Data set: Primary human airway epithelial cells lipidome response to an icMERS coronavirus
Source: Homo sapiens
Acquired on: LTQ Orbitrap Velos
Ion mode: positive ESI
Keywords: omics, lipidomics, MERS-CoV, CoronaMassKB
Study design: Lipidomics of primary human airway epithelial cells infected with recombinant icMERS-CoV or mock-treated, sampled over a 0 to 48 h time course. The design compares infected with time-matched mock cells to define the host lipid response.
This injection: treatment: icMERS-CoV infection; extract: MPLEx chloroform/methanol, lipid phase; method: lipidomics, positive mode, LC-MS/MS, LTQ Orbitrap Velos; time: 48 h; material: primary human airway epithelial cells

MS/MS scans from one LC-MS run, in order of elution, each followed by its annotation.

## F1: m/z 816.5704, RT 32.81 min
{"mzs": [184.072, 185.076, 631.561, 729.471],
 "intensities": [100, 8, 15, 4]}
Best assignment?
Lipid PS 38:2 (C44H82NO10P, [M+H]+); chains and positions are not fixed. (p = 0.91).
Peak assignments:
631.561 = C41H75O4+
184.072 = C5H15NO4P+

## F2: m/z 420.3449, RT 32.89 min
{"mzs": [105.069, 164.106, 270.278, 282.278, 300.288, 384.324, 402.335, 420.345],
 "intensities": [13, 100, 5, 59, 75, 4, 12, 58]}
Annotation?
Ion C26H46NO3+, likely [M+H]+ of C26H45NO3; structure open. (p = 0.76).
Peak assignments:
420.345 = C26H46NO3+ (precursor)
402.335 = C26H44NO2+
384.324 = C26H42NO+
300.288 = C18H38NO2+
282.278 = C18H36NO+
270.278 = C17H36NO+
164.106 = C10H14NO+
105.069 = C8H9+

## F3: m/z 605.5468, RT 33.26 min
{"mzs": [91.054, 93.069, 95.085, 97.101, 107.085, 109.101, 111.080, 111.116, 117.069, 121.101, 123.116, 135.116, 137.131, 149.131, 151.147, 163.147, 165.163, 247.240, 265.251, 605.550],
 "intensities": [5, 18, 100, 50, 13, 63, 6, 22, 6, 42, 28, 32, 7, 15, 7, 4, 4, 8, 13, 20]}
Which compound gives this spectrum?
Ion formula C39H73O4+; adduct and structure open. Class: Glycerolipids. (p = 0.96).
Peak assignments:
605.550 = C39H73O4+ (precursor)
265.251 = C18H33O+
247.240 = C18H31+
165.163 = C12H21+
163.147 = C12H19+
151.147 = C11H19+
149.131 = C11H17+
137.131 = C10H17+
135.116 = C10H15+
123.116 = C9H15+
121.101 = C9H13+
117.069 = C9H9+
111.116 = C8H15+
111.080 = C7H11O+
109.101 = C8H13+
107.085 = C8H11+
97.101 = C7H13+
95.085 = C7H11+
93.069 = C7H9+
91.054 = C7H7+

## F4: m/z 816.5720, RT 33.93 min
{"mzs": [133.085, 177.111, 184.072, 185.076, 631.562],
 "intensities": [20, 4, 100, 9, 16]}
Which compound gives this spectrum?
Lipid PS 38:2 (C44H82NO10P, [M+H]+); chains and positions are not fixed. (p = 0.92).
Peak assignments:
631.562 = C41H75O4+
184.072 = C5H15NO4P+

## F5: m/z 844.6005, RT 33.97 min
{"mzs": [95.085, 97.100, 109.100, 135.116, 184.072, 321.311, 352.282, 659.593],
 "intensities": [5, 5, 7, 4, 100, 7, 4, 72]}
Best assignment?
[M+H]+ of PS 40:2, C46H86NO10P (rule-based lipid annotation). Sum composition; the individual chains are not resolved.
Peak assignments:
659.593 = C43H79O4+
352.282 = C21H38NO3+
135.116 = C10H15+
109.100 = C8H13+
97.100 = C7H13+
95.085 = C7H11+

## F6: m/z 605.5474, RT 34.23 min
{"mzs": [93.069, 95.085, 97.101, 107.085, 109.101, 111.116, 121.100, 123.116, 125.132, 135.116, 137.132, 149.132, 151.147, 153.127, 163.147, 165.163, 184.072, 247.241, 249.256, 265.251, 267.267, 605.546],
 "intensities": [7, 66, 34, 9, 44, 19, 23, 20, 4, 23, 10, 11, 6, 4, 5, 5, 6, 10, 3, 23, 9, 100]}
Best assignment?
Ion formula C39H73O4+; adduct and structure open. Class: Glycerolipids. (p = 1.00).
Peak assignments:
605.546 = C39H73O4+ (precursor)
267.267 = C18H35O+
265.251 = C18H33O+
249.256 = C18H33+
247.241 = C18H31+
165.163 = C12H21+
163.147 = C12H19+
153.127 = C10H17O+
151.147 = C11H19+
149.132 = C11H17+
137.132 = C10H17+
135.116 = C10H15+
125.132 = C9H17+
123.116 = C9H15+
121.100 = C9H13+
111.116 = C8H15+
109.101 = C8H13+
107.085 = C8H11+
97.101 = C7H13+
95.085 = C7H11+
93.069 = C7H9+

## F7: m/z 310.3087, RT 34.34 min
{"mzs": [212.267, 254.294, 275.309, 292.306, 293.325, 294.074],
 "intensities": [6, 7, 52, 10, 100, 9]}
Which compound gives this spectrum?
No annotation.

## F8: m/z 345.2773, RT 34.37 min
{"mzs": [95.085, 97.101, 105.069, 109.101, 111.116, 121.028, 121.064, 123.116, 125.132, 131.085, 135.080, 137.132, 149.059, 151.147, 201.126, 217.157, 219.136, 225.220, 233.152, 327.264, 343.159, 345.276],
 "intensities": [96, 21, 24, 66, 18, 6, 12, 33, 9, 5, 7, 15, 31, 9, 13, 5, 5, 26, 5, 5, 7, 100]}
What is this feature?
Ion formula C23H37O2+; adduct and structure open. (p = 0.95).
Peak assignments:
345.276 = C23H37O2+ (precursor)
233.152 = C15H21O2+
225.220 = C15H29O+
219.136 = C14H19O2+
217.157 = C15H21O+
201.126 = C14H17O+
151.147 = C11H19+
149.059 = C9H9O2+
137.132 = C10H17+
135.080 = C9H11O+
131.085 = C10H11+
125.132 = C9H17+
123.116 = C9H15+
121.064 = C8H9O+
121.028 = C7H5O2+
111.116 = C8H15+
109.101 = C8H13+
105.069 = C8H9+
97.101 = C7H13+
95.085 = C7H11+

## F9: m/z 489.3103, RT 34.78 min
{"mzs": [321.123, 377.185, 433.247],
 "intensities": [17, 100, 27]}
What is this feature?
Ion C29H46O4P+, likely [M+H]+ of C29H45O4P; structure open. (p = 0.92).
Candidates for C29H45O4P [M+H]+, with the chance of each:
bis(2,4-ditert-butylphenyl) methyl phosphate, COP(=O)(Oc1ccc(C(C)(C)C)cc1C(C)(C)C)Oc1ccc(C(C)(C)C)cc1C(C)(C)C (20%)
not listed (80%)
Peak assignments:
433.247 = C25H38O4P+
377.185 = C21H30O4P+
321.123 = C17H22O4P+

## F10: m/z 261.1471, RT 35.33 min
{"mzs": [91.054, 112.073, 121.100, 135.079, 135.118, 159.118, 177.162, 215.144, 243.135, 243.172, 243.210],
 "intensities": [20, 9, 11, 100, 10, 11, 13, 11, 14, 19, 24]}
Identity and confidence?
Ion formula C16H21O3+; adduct and structure open. (p = 0.98).
Peak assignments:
243.135 = C16H19O2+
177.162 = C13H21+
135.079 = C9H11O+
121.100 = C9H13+
91.054 = C7H7+

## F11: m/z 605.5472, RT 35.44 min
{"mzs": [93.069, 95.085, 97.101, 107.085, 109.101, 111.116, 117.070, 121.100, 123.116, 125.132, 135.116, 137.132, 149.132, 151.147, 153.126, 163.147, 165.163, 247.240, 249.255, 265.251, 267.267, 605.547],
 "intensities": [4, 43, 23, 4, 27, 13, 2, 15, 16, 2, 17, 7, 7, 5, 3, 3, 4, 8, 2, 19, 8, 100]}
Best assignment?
Ion formula C39H73O4+; adduct and structure open. Class: Glycerolipids. (p = 1.00).
Peak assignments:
605.547 = C39H73O4+ (precursor)
267.267 = C18H35O+
265.251 = C18H33O+
249.255 = C18H33+
247.240 = C18H31+
165.163 = C12H21+
163.147 = C12H19+
153.126 = C10H17O+
151.147 = C11H19+
149.132 = C11H17+
137.132 = C10H17+
135.116 = C10H15+
125.132 = C9H17+
123.116 = C9H15+
121.100 = C9H13+
117.070 = C9H9+
111.116 = C8H15+
109.101 = C8H13+
107.085 = C8H11+
97.101 = C7H13+
95.085 = C7H11+
93.069 = C7H9+

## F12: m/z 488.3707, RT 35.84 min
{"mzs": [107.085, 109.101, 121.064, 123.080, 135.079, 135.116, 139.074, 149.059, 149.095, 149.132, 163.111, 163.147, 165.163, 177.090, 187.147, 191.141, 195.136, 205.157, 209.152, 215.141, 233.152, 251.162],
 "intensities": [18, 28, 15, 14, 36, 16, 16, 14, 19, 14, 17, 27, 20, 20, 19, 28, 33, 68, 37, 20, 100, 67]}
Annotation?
Ion C30H50NO4+, likely [M+NH4]+ of C30H46O4; structure open. (p = 0.97).
Peak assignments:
251.162 = C15H23O3+
233.152 = C15H21O2+
215.141 = C15H19O+
209.152 = C13H21O2+
205.157 = C14H21O+
195.136 = C12H19O2+
191.141 = C13H19O+
187.147 = C14H19+
177.090 = C11H13O2+
165.163 = C12H21+
163.147 = C12H19+
163.111 = C11H15O+
149.132 = C11H17+
149.095 = C10H13O+
149.059 = C9H9O2+
139.074 = C8H11O2+
135.116 = C10H15+
135.079 = C9H11O+
123.080 = C8H11O+
121.064 = C8H9O+
109.101 = C8H13+
107.085 = C8H11+

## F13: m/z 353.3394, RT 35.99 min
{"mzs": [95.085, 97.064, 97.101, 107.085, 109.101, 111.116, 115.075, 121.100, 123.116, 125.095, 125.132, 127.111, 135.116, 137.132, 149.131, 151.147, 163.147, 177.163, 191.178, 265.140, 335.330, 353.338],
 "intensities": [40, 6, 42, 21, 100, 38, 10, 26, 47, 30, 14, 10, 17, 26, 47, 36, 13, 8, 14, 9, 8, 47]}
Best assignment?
Ion C23H45O2+, likely [M+H]+ of C23H44O2; structure open. (p = 0.91).
Peak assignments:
353.338 = C23H45O2+ (precursor)
335.330 = C23H43O+
191.178 = C14H23+
177.163 = C13H21+
163.147 = C12H19+
151.147 = C11H19+
149.131 = C11H17+
137.132 = C10H17+
135.116 = C10H15+
127.111 = C8H15O+
125.132 = C9H17+
125.095 = C8H13O+
123.116 = C9H15+
121.100 = C9H13+
115.075 = C6H11O2+
111.116 = C8H15+
109.101 = C8H13+
107.085 = C8H11+
97.101 = C7H13+
97.064 = C6H9O+
95.085 = C7H11+

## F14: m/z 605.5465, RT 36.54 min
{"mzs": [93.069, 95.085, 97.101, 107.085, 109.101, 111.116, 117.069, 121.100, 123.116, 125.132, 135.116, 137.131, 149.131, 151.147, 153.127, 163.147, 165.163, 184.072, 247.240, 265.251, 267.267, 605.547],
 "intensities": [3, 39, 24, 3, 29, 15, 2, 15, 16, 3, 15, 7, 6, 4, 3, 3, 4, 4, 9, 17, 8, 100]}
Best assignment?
Ion C39H73O4+, likely [M+H-H2O]+ of C39H74O5; structure open. Class: Glycerolipids. (p = 0.95).
Peak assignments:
605.547 = C39H73O4+ (precursor)
267.267 = C18H35O+
265.251 = C18H33O+
247.240 = C18H31+
184.072 = C9H12O4+•
165.163 = C12H21+
163.147 = C12H19+
153.127 = C10H17O+
151.147 = C11H19+
149.131 = C11H17+
137.131 = C10H17+
135.116 = C10H15+
125.132 = C9H17+
123.116 = C9H15+
121.100 = C9H13+
117.069 = C9H9+
111.116 = C8H15+
109.101 = C8H13+
107.085 = C8H11+
97.101 = C7H13+
95.085 = C7H11+
93.069 = C7H9+

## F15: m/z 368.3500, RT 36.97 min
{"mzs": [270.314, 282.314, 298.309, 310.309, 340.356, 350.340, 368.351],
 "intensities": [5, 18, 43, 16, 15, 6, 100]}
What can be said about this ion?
Ion formula C23H46NO2+; adduct and structure open. (p = 0.99).
Peak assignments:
368.351 = C23H46NO2+ (precursor)
350.340 = C23H44NO+
340.356 = C22H46NO+
310.309 = C20H40NO+
298.309 = C19H40NO+
282.314 = C19H40N+
270.314 = C18H40N+

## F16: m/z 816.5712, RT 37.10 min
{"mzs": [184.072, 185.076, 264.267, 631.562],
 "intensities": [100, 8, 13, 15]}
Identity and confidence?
Lipid PS 38:2 (C44H82NO10P, [M+H]+); chains and positions are not fixed. (p = 0.92).
Peak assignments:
631.562 = C41H75O4+
264.267 = C18H34N+
184.072 = C5H15NO4P+

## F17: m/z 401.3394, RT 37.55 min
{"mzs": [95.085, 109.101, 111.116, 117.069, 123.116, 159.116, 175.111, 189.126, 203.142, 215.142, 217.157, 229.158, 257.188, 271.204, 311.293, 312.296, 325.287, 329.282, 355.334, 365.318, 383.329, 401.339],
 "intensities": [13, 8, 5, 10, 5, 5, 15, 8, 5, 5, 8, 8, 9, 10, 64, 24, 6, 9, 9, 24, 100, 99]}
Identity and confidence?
Ion formula C27H45O2+; adduct and structure open. Class: Steroids and steroid derivatives. (p = 1.00).
Peak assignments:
401.339 = C27H45O2+ (precursor)
383.329 = C27H43O+
365.318 = C27H41+
355.334 = C26H43+
329.282 = C23H37O+
325.287 = C24H37+
311.293 = C20H39O2+
271.204 = C19H27O+
257.188 = C18H25O+
229.158 = C16H21O+
217.157 = C15H21O+
215.142 = C15H19O+
203.142 = C14H19O+
189.126 = C13H17O+
175.111 = C12H15O+
159.116 = C12H15+
123.116 = C9H15+
117.069 = C9H9+
111.116 = C8H15+
109.101 = C8H13+
95.085 = C7H11+

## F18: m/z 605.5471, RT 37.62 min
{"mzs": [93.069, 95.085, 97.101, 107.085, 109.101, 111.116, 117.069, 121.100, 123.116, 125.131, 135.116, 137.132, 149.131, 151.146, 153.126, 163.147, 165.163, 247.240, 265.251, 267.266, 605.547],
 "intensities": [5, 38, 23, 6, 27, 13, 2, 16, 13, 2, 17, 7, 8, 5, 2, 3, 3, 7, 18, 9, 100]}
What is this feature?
Ion C39H73O4+, likely [M+H-H2O]+ of C39H74O5; structure open. Class: Glycerolipids. (p = 0.95).
Peak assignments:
605.547 = C39H73O4+ (precursor)
267.266 = C18H35O+
265.251 = C18H33O+
247.240 = C18H31+
165.163 = C12H21+
163.147 = C12H19+
153.126 = C10H17O+
151.146 = C11H19+
149.131 = C11H17+
137.132 = C10H17+
135.116 = C10H15+
125.131 = C9H17+
123.116 = C9H15+
121.100 = C9H13+
117.069 = C9H9+
111.116 = C8H15+
109.101 = C8H13+
107.085 = C8H11+
97.101 = C7H13+
95.085 = C7H11+
93.069 = C7H9+

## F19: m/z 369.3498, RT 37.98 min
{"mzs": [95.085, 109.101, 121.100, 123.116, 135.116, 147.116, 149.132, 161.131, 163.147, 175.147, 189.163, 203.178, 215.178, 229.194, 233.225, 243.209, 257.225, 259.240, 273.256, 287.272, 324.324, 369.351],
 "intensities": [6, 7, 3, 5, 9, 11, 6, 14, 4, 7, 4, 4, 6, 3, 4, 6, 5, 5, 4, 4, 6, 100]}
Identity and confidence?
Ion formula C27H45+; adduct and structure open. Class: Steroids and steroid derivatives. (p = 1.00).
Peak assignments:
369.351 = C27H45+ (precursor)
287.272 = C21H35+
273.256 = C20H33+
259.240 = C19H31+
257.225 = C19H29+
243.209 = C18H27+
233.225 = C17H29+
229.194 = C17H25+
215.178 = C16H23+
203.178 = C15H23+
189.163 = C14H21+
175.147 = C13H19+
163.147 = C12H19+
161.131 = C12H17+
149.132 = C11H17+
147.116 = C11H15+
135.116 = C10H15+
123.116 = C9H15+
121.100 = C9H13+
109.101 = C8H13+
95.085 = C7H11+

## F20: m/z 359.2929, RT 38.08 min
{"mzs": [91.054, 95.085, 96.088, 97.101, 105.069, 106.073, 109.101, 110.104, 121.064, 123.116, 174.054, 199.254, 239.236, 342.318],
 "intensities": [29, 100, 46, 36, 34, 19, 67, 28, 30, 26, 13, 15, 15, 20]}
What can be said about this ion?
Ion formula C24H39O2+; adduct and structure open. (p = 0.99).
Candidates, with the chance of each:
1-Phenyloctadecane-1,3-dione, CCCCCCCCCCCCCCCC(=O)CC(=O)c1ccccc1 as [M+H]+ (6%)
[(2R)-2-hydroxy-2-phenylethyl] hexadecanoate, CCCCCCCCCCCCCCCC(=O)OCC(O)c1ccccc1 as [M+H-H2O]+ (4%)
(4-ethenylphenyl) hexadecanoate, C=Cc1ccc(OC(=O)CCCCCCCCCCCCCCC)cc1 as [M+H]+ (3%)
[(Z)-2-phenylethenyl] hexadecanoate, CCCCCCCCCCCCCCCC(=O)OC=Cc1ccccc1 as [M+H]+ (in silico) (3%)
not listed (84%)
Peak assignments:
239.236 = C16H31O+
123.116 = C9H15+
121.064 = C8H9O+
109.101 = C8H13+
105.069 = C8H9+
97.101 = C7H13+
95.085 = C7H11+
91.054 = C7H7+

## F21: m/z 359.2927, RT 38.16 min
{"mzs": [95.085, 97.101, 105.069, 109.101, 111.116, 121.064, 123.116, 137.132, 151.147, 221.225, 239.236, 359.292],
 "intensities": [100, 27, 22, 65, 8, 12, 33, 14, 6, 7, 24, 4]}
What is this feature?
Ion formula C24H39O2+; adduct and structure open. (p = 0.99).
Peak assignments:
359.292 = C24H39O2+ (precursor)
239.236 = C16H31O+
221.225 = C16H29+
151.147 = C11H19+
137.132 = C10H17+
123.116 = C9H15+
121.064 = C8H9O+
111.116 = C8H15+
109.101 = C8H13+
105.069 = C8H9+
97.101 = C7H13+
95.085 = C7H11+

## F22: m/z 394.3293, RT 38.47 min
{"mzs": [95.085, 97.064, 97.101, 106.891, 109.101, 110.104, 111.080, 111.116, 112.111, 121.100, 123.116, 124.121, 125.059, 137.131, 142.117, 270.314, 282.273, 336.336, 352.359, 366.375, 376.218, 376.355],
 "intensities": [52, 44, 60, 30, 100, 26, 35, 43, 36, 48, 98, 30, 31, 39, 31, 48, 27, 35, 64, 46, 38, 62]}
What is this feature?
Ion formula C24H44NO3+; adduct and structure open. (p = 0.98).
Peak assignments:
270.314 = C18H40N+
137.131 = C10H17+
125.059 = C7H9O2+
123.116 = C9H15+
121.100 = C9H13+
112.111 = C7H14N+
111.116 = C8H15+
111.080 = C7H11O+
109.101 = C8H13+
97.101 = C7H13+
97.064 = C6H9O+
95.085 = C7H11+

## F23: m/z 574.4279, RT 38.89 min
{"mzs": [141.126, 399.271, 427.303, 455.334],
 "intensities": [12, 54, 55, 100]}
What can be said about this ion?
Ion C31H60NO8+, likely [M+NH4]+ of C31H56O8; structure open. (p = 0.98).
Peak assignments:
455.334 = C26H47O6+
427.303 = C24H43O6+
399.271 = C22H39O6+
141.126 = C9H17O+

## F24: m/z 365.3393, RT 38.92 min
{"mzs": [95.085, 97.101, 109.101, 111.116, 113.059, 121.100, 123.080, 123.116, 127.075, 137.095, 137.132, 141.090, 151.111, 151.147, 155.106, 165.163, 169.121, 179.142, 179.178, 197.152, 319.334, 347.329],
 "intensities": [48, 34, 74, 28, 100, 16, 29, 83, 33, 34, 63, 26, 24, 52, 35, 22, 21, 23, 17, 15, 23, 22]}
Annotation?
Ion formula C24H45O2+; adduct and structure open. (p = 0.96).
Peak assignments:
347.329 = C24H43O+
319.334 = C23H43+
197.152 = C12H21O2+
179.178 = C13H23+
179.142 = C12H19O+
169.121 = C10H17O2+
165.163 = C12H21+
155.106 = C9H15O2+
151.147 = C11H19+
151.111 = C10H15O+
141.090 = C8H13O2+
137.132 = C10H17+
137.095 = C9H13O+
127.075 = C7H11O2+
123.116 = C9H15+
123.080 = C8H11O+
121.100 = C9H13+
113.059 = C6H9O2+
111.116 = C8H15+
109.101 = C8H13+
97.101 = C7H13+
95.085 = C7H11+

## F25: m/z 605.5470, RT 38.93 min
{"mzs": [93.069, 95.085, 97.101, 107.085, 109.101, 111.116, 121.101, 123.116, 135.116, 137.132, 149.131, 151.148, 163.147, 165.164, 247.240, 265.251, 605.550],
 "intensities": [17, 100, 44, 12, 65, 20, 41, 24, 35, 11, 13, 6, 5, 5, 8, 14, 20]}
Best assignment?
Ion formula C39H73O4+; adduct and structure open. Class: Glycerolipids. (p = 1.00).
Peak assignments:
605.550 = C39H73O4+ (precursor)
265.251 = C18H33O+
247.240 = C18H31+
165.164 = C12H21+
163.147 = C12H19+
151.148 = C11H19+
149.131 = C11H17+
137.132 = C10H17+
135.116 = C10H15+
123.116 = C9H15+
121.101 = C9H13+
111.116 = C8H15+
109.101 = C8H13+
107.085 = C8H11+
97.101 = C7H13+
95.085 = C7H11+
93.069 = C7H9+
